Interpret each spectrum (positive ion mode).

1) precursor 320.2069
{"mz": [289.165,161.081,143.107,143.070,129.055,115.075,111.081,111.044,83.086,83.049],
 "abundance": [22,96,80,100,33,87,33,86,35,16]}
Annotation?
Likely formula C15H26O6 ([M+NH4]+, ion C15H30NO6+). Elutes at 569 s.
Peaks: 83.049 C5H7O+; 83.086 C6H11+; 111.044 C6H7O2+; 111.081 C7H11O+; 115.075 C6H11O2+; 129.055 C6H9O3+; 143.070 C7H11O3+; 143.107 C8H15O2+; 161.081 C7H13O4+; 289.165 C14H25O6+ (loss of CH5N)

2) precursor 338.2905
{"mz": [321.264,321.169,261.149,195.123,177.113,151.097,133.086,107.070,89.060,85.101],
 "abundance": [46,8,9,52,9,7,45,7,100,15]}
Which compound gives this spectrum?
Likely formula C17H36O5 ([M+NH4]+, ion C17H40NO5+). Likely class: Organooxygen compounds. Elutes at 596 s.
Peaks: 85.101 C6H13+; 107.070 C4H11O3+; 151.097 C6H15O4+; 195.123 C8H19O5+; 321.264 C17H37O5+ (loss of NH3)
Structure candidates for C17H36O5 [M+NH4]+, most likely first: 2-[2-[2-(2-nonoxyethoxy)ethoxy]ethoxy]ethanol, CCCCCCCCCOCCOCCOCCOCCO 34%; 2-[2-[2-[2-(7-methyloctoxy)ethoxy]ethoxy]ethoxy]ethanol, CC(C)CCCCCCOCCOCCOCCOCCO 6%; something else 60%

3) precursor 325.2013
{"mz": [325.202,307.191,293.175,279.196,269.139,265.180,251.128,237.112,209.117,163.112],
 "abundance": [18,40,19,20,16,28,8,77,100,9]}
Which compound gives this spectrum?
Composition C18H29O5+; not identified further. Elutes at 580 s.
Peaks: 163.112 C11H15O+; 209.117 C12H17O3+; 237.112 C13H17O4+ (loss of C5H12O); 251.128 C14H19O4+ (loss of C4H10O); 265.180 C16H25O3+ (loss of C2H4O2); 269.139 C14H21O5+ (loss of C4H8); 279.196 C17H27O3+ (loss of CH2O2); 293.175 C17H25O4+ (loss of CH4O); 307.191 C18H27O4+ (loss of H2O); 325.202 precursor

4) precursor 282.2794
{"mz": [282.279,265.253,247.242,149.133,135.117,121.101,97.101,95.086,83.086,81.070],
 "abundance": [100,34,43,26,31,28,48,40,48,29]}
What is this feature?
Composition C18H36NO+; not identified further. Elutes at 607 s.
Peaks: 81.070 C6H9+; 83.086 C6H11+; 95.086 C7H11+; 97.101 C7H13+; 121.101 C9H13+; 135.117 C10H15+; 149.133 C11H17+; 247.242 C18H31+ (loss of H2O + NH3); 265.253 C18H33O+ (loss of NH3); 282.279 precursor

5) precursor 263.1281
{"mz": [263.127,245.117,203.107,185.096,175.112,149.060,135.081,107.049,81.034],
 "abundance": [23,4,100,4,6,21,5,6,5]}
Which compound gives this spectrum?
Composition C15H19O4+; not identified further. Elutes at 568 s.
Peaks: 81.034 C5H5O+; 107.049 C7H7O+; 135.081 C9H11O+; 149.060 C9H9O2+; 175.112 C12H15O+ (loss of C3H4O3); 185.096 C13H13O+ (loss of C2H6O3); 203.107 C13H15O2+ (loss of C2H4O2); 245.117 C15H17O3+ (loss of H2O); 263.127 precursor

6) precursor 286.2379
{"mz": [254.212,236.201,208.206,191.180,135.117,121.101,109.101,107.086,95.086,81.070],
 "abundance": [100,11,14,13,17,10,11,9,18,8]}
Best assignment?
Composition C16H32NO3+; not identified further. Elutes at 594 s.
Peaks: 81.070 C6H9+; 95.086 C7H11+; 107.086 C8H11+; 109.101 C8H13+; 121.101 C9H13+; 135.117 C10H15+; 191.180 C14H23+ (loss of C2H9NO3); 208.206 C14H26N+ (loss of C2H6O3); 236.201 C15H26NO+ (loss of CH6O2); 254.212 C15H28NO2+ (loss of CH4O)

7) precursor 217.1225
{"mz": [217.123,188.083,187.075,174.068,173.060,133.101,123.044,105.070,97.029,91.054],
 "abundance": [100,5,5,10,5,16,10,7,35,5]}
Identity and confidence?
Composition C14H17O2+; not identified further. Elutes at 576 s.
Peaks: 91.054 C7H7+; 97.029 C5H5O2+; 105.070 C8H9+; 123.044 C7H7O2+ (loss of C7H10); 133.101 C10H13+ (loss of C4H4O2); 173.060 C11H9O2+ (loss of C3H8); 174.068 C11H10O2+•; 187.075 C12H11O2+ (loss of C2H6); 188.083 C12H12O2+•; 217.123 precursor

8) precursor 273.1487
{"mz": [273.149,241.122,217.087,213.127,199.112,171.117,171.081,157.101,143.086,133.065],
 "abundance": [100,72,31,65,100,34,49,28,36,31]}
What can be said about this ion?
Composition C17H21O3+; not identified further. Elutes at 576 s.
Peaks: 133.065 C9H9O+; 143.086 C11H11+; 157.101 C12H13+; 171.081 C12H11O+; 171.117 C13H15+; 199.112 C14H15O+ (loss of C3H6O2); 213.127 C15H17O+ (loss of C2H4O2); 217.087 C13H13O3+ (loss of C4H8); 241.122 C16H17O2+ (loss of CH4O); 273.149 precursor

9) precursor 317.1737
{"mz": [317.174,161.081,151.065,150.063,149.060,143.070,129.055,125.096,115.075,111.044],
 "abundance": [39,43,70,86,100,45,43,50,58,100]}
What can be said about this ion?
Composition C19H25O4+; not identified further. Elutes at 591 s.
Peaks: 111.044 C6H7O2+; 115.075 C6H11O2+; 125.096 C8H13O+; 129.055 C6H9O3+; 143.070 C7H11O3+; 149.060 C9H9O2+; 161.081 C7H13O4+; 317.174 precursor

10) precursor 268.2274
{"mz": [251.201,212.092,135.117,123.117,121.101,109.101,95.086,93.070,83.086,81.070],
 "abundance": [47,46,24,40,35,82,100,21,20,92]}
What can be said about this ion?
Composition C16H30NO2+; not identified further. Elutes at 576 s.
Peaks: 81.070 C6H9+; 83.086 C6H11+; 93.070 C7H9+; 95.086 C7H11+; 109.101 C8H13+; 121.101 C9H13+; 123.117 C9H15+; 135.117 C10H15+; 251.201 C16H27O2+ (loss of NH3)

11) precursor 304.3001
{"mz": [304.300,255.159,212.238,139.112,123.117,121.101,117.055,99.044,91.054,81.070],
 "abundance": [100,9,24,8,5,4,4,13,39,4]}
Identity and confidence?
Composition C21H38N+; not identified further. Elutes at 588 s.
Peaks: 81.070 C6H9+; 91.054 C7H7+; 121.101 C9H13+; 123.117 C9H15+; 212.238 C14H30N+ (loss of C7H8); 304.300 precursor

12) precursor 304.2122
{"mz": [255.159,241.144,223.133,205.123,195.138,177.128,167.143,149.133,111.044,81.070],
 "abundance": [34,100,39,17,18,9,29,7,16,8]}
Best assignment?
Composition C15H30NO5+; not identified further. Elutes at 577 s.
Peaks: 81.070 C6H9+; 111.044 C6H7O2+; 149.133 C11H17+; 167.143 C11H19O+; 177.128 C12H17O+; 195.138 C12H19O2+; 205.123 C13H17O2+ (loss of C2H13NO3); 223.133 C13H19O3+ (loss of C2H11NO2); 241.144 C13H21O4+ (loss of C2H9NO); 255.159 C14H23O4+ (loss of CH7NO)

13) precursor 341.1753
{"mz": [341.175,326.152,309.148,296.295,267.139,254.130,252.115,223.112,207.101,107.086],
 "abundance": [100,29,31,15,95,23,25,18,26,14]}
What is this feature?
Composition C21H25O4+; not identified further. Elutes at 590 s.
Peaks: 107.086 C8H11+; 207.101 C12H15O3+; 223.112 C16H15O+; 252.115 C17H16O2+•; 254.130 C17H18O2+•; 267.139 C18H19O2+ (loss of C3H6O2); 326.152 C20H22O4+•; 341.175 precursor

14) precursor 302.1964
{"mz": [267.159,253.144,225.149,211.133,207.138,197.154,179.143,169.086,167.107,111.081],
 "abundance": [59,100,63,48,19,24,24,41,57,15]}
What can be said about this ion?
Composition C15H28NO5+; not identified further. Elutes at 594 s.
Peaks: 111.081 C7H11O+; 167.107 C10H15O2+; 169.086 C9H13O3+; 179.143 C12H19O+; 197.154 C12H21O2+; 207.138 C13H19O2+ (loss of C2H9NO3); 211.133 C12H19O3+ (loss of C3H9NO2); 225.149 C13H21O3+ (loss of C2H7NO2); 253.144 C14H21O4+ (loss of CH7NO); 267.159 C15H23O4+ (loss of H2O + NH3)

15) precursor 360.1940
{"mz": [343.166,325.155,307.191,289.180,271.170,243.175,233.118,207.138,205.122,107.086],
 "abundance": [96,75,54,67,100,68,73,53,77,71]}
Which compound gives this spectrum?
Composition C18H31ClNO4+; not identified further. Elutes at 598 s.
Peaks: 107.086 C8H11+; 207.138 C13H19O2+; 243.175 C17H23O+

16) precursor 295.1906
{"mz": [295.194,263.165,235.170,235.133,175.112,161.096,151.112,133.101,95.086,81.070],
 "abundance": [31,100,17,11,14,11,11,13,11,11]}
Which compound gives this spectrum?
Composition C17H27O4+; not identified further. Elutes at 587 s.
Peaks: 81.070 C6H9+; 95.086 C7H11+; 133.101 C10H13+; 151.112 C10H15O+; 161.096 C11H13O+; 175.112 C12H15O+; 235.133 C14H19O3+ (loss of C3H8O); 235.170 C15H23O2+ (loss of C2H4O2); 263.165 C16H23O3+ (loss of CH4O); 295.194 precursor

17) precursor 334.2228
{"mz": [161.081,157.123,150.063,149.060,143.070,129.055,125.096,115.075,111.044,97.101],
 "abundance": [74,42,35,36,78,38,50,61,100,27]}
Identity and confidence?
Likely formula C16H28O6 ([M+NH4]+, ion C16H32NO6+). Elutes at 591 s.
Peaks: 97.101 C7H13+; 111.044 C6H7O2+; 115.075 C6H11O2+; 125.096 C8H13O+; 129.055 C6H9O3+; 143.070 C7H11O3+; 149.060 C9H9O2+; 157.123 C9H17O2+; 161.081 C7H13O4+

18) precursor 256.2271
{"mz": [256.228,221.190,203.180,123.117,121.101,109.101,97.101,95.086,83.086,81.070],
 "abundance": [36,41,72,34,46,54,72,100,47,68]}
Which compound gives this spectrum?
Composition C15H30NO2+; not identified further. Elutes at 603 s.
Peaks: 81.070 C6H9+; 83.086 C6H11+; 95.086 C7H11+; 97.101 C7H13+; 109.101 C8H13+; 121.101 C9H13+; 123.117 C9H15+; 203.180 C15H23+ (loss of 2 H2O + NH3); 221.190 C15H25O+ (loss of H2O + NH3); 256.228 precursor

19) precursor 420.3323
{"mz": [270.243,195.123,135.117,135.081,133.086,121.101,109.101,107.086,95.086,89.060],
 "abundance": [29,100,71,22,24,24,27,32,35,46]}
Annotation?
Composition C22H46NO6+; not identified further. Elutes at 577 s.
Peaks: 95.086 C7H11+; 107.086 C8H11+; 109.101 C8H13+; 121.101 C9H13+; 135.081 C9H11O+; 135.117 C10H15+; 195.123 C8H19O5+; 270.243 C16H32NO2+

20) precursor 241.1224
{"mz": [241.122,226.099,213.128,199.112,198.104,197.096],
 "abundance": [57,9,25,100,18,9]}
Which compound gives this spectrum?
Composition C16H17O2+; not identified further. Elutes at 599 s.
Peaks: 197.096 C14H13O+ (loss of C2H4O); 198.104 C14H14O+•; 199.112 C14H15O+ (loss of C2H2O); 213.128 C15H17O+ (loss of CO); 241.122 precursor

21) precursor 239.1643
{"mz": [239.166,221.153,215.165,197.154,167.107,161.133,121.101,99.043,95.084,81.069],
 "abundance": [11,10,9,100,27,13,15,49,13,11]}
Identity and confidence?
Composition C14H23O3+; not identified further. Elutes at 586 s.
Peaks: 121.101 C9H13+; 161.133 C12H17+ (loss of C2H6O3); 167.107 C10H15O2+ (loss of C4H8O); 197.154 C12H21O2+ (loss of C2H2O); 221.153 C14H21O2+ (loss of H2O); 239.166 precursor

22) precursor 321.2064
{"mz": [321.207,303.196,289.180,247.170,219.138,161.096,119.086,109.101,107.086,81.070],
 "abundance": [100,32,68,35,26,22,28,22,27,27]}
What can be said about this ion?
Composition C19H29O4+; not identified further. Elutes at 606 s.
Peaks: 81.070 C6H9+; 107.086 C8H11+; 109.101 C8H13+; 119.086 C9H11+; 161.096 C11H13O+; 219.138 C14H19O2+; 247.170 C16H23O2+ (loss of C3H6O2); 289.180 C18H25O3+ (loss of CH4O); 303.196 C19H27O3+ (loss of H2O); 321.207 precursor

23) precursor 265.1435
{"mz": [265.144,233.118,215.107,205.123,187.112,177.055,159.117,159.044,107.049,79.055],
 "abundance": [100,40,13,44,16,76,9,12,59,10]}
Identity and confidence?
Composition C15H21O4+; not identified further. Elutes at 584 s.
Peaks: 79.055 C6H7+; 107.049 C7H7O+; 159.117 C12H15+; 177.055 C10H9O3+ (loss of C5H12O); 187.112 C13H15O+ (loss of C2H6O3); 205.123 C13H17O2+ (loss of C2H4O2); 215.107 C14H15O2+ (loss of CH6O2); 233.118 C14H17O3+ (loss of CH4O); 265.144 precursor

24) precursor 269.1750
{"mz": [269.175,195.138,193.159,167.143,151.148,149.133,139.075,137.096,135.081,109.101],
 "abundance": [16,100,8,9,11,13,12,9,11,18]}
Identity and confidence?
Likely formula C15H24O4 ([M+H]+, ion C15H25O4+). Elutes at 585 s.
Peaks: 109.101 C8H13+; 135.081 C9H11O+; 137.096 C9H13O+; 139.075 C8H11O2+; 149.133 C11H17+; 151.148 C11H19+; 167.143 C11H19O+; 193.159 C13H21O+ (loss of C2H4O3); 195.138 C12H19O2+ (loss of C3H6O2); 269.175 precursor

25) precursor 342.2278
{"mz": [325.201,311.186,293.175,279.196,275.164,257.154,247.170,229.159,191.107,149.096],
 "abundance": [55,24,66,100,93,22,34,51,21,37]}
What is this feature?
Likely formula C18H28O5 ([M+NH4]+, ion C18H32NO5+). Elutes at 597 s.
Peaks: 149.096 C10H13O+; 229.159 C16H21O+; 247.170 C16H23O2+ (loss of C2H9NO3); 257.154 C17H21O2+ (loss of CH11NO3); 275.164 C17H23O3+ (loss of CH9NO2); 279.196 C17H27O3+ (loss of CH5NO2); 293.175 C17H25O4+ (loss of CH7NO); 311.186 C17H27O5+ (loss of CH5N); 325.201 C18H29O5+ (loss of NH3)

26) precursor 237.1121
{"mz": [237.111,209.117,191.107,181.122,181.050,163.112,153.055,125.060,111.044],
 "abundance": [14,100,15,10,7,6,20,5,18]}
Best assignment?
Composition C13H17O4+; not identified further. Elutes at 602 s.
Peaks: 111.044 C6H7O2+; 125.060 C7H9O2+; 153.055 C8H9O3+ (loss of C5H8O); 163.112 C11H15O+ (loss of C2H2O3); 181.050 C9H9O4+ (loss of C4H8); 181.122 C11H17O2+ (loss of C2O2); 191.107 C12H15O2+ (loss of CH2O2); 209.117 C12H17O3+ (loss of CO); 237.111 precursor

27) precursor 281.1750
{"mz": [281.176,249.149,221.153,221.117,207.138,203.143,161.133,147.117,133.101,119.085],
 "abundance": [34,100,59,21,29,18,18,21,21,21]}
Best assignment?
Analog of Methyl jasmonate (CCC=CCC1C(=O)CCC1CC(=O)OC); mass difference +56.0262, +C3H4O. Likely C16H24O4, observed as [M+H]+. The scaffold is a hypothesis. Elutes at 568 s.
Peaks: 119.085 C9H11+; 133.101 C10H13+; 147.117 C11H15+; 161.133 C12H17+; 203.143 C14H19O+ (loss of C2H6O3); 207.138 C13H19O2+ (loss of C3H6O2); 221.117 C13H17O3+ (loss of C3H8O); 221.153 C14H21O2+ (loss of C2H4O2); 249.149 C15H21O3+ (loss of CH4O); 281.176 precursor

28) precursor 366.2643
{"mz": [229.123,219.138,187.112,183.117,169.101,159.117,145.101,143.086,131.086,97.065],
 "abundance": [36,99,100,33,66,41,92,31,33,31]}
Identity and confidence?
Likely formula C21H32O4 ([M+NH4]+, ion C21H36NO4+). Elutes at 599 s.
Peaks: 97.065 C6H9O+; 131.086 C10H11+; 143.086 C11H11+; 145.101 C11H13+; 159.117 C12H15+; 169.101 C13H13+; 183.117 C14H15+; 187.112 C13H15O+; 219.138 C14H19O2+

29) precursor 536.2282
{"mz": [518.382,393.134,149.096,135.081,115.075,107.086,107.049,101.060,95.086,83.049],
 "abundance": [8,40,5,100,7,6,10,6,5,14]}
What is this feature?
Likely formula C30H30O8 ([M+NH4]+, ion C30H34NO8+). Elutes at 598 s.
Peaks: 83.049 C5H7O+; 95.086 C7H11+; 101.060 C5H9O2+; 107.049 C7H7O+; 107.086 C8H11+; 115.075 C6H11O2+; 135.081 C9H11O+; 149.096 C10H13O+; 393.134 C23H21O6+

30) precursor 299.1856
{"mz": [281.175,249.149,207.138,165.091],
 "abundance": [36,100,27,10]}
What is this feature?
Composition C16H27O5+; not identified further. Elutes at 568 s.
Peaks: 165.091 C10H13O2+; 207.138 C13H19O2+ (loss of C3H8O3); 249.149 C15H21O3+ (loss of CH6O2); 281.175 C16H25O4+ (loss of H2O)

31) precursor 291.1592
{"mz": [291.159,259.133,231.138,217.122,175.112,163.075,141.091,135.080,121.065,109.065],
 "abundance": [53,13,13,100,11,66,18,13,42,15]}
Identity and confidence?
Composition C17H23O4+; not identified further. Elutes at 570 s.
Peaks: 109.065 C7H9O+; 121.065 C8H9O+; 135.080 C9H11O+; 141.091 C8H13O2+; 163.075 C10H11O2+; 175.112 C12H15O+; 217.122 C14H17O2+ (loss of C3H6O2); 231.138 C15H19O2+ (loss of C2H4O2); 259.133 C16H19O3+ (loss of CH4O); 291.159 precursor

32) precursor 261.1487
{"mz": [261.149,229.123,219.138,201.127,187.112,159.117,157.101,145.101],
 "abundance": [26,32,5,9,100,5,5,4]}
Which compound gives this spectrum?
Composition C16H21O3+; not identified further. Elutes at 573 s.
Peaks: 145.101 C11H13+; 157.101 C12H13+; 159.117 C12H15+; 187.112 C13H15O+ (loss of C3H6O2); 201.127 C14H17O+ (loss of C2H4O2); 219.138 C14H19O2+ (loss of C2H2O); 229.123 C15H17O2+ (loss of CH4O); 261.149 precursor

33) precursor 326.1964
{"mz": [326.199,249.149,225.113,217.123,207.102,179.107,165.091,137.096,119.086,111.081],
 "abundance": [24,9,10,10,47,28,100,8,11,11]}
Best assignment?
Composition C17H28NO5+; not identified further. Elutes at 586 s.
Peaks: 111.081 C7H11O+; 119.086 C9H11+; 137.096 C9H13O+; 165.091 C10H13O2+; 179.107 C11H15O2+; 207.102 C12H15O3+; 217.123 C14H17O2+; 225.113 C12H17O4+; 249.149 C15H21O3+ (loss of C2H7NO2); 326.199 precursor

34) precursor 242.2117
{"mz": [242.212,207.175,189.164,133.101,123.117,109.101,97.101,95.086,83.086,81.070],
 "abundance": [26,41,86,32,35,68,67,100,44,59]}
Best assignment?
Composition C14H28NO2+; not identified further. Elutes at 581 s.
Peaks: 81.070 C6H9+; 83.086 C6H11+; 95.086 C7H11+; 97.101 C7H13+; 109.101 C8H13+; 123.117 C9H15+; 133.101 C10H13+; 189.164 C14H21+ (loss of 2 H2O + NH3); 207.175 C14H23O+ (loss of H2O + NH3); 242.212 precursor

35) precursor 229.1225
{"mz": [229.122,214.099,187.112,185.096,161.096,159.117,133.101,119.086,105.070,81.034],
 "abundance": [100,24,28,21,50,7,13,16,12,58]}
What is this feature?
Composition C15H17O2+; not identified further. Elutes at 570 s.
Peaks: 81.034 C5H5O+; 105.070 C8H9+; 119.086 C9H11+; 133.101 C10H13+ (loss of C5H4O2); 159.117 C12H15+ (loss of C3H2O2); 161.096 C11H13O+ (loss of C4H4O); 185.096 C13H13O+ (loss of C2H4O); 187.112 C13H15O+ (loss of C2H2O); 214.099 C14H14O2+•; 229.122 precursor

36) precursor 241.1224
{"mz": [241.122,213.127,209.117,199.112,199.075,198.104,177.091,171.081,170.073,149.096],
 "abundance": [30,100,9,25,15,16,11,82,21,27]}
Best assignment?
Composition C16H17O2+; not identified further. Elutes at 570 s.
Peaks: 149.096 C10H13O+ (loss of C6H4O); 170.073 C12H10O+•; 171.081 C12H11O+ (loss of C4H6O); 177.091 C11H13O2+ (loss of C5H4); 198.104 C14H14O+•; 199.075 C13H11O2+ (loss of C3H6); 199.112 C14H15O+ (loss of C2H2O); 213.127 C15H17O+ (loss of CO); 241.122 precursor

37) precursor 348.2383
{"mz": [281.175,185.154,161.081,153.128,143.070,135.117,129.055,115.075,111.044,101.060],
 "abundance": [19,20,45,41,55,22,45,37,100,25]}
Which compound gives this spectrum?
Likely formula C17H30O6 ([M+NH4]+, ion C17H34NO6+). Elutes at 575 s.
Peaks: 101.060 C5H9O2+; 111.044 C6H7O2+; 115.075 C6H11O2+; 129.055 C6H9O3+; 135.117 C10H15+; 143.070 C7H11O3+; 153.128 C10H17O+; 161.081 C7H13O4+; 185.154 C11H21O2+; 281.175 C16H25O4+ (loss of CH9NO2)

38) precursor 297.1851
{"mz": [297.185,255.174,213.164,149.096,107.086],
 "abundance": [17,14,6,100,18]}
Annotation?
Composition C20H25O2+; not identified further. Elutes at 593 s.
Peaks: 107.086 C8H11+; 149.096 C10H13O+; 213.164 C16H21+ (loss of C4H4O2); 255.174 C18H23O+ (loss of C2H2O); 297.185 precursor

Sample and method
Source given for the study: Ocean Environmental Samples
MS platform: Q Exactive
Study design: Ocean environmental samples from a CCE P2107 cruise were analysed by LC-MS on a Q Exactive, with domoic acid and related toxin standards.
Method: Q Exactive
Setting: ocean, CCE P2107 cruise
Data set: 220420 CCEP2107JA EnvMetabOrbi
Keywords: Ocean
Accession: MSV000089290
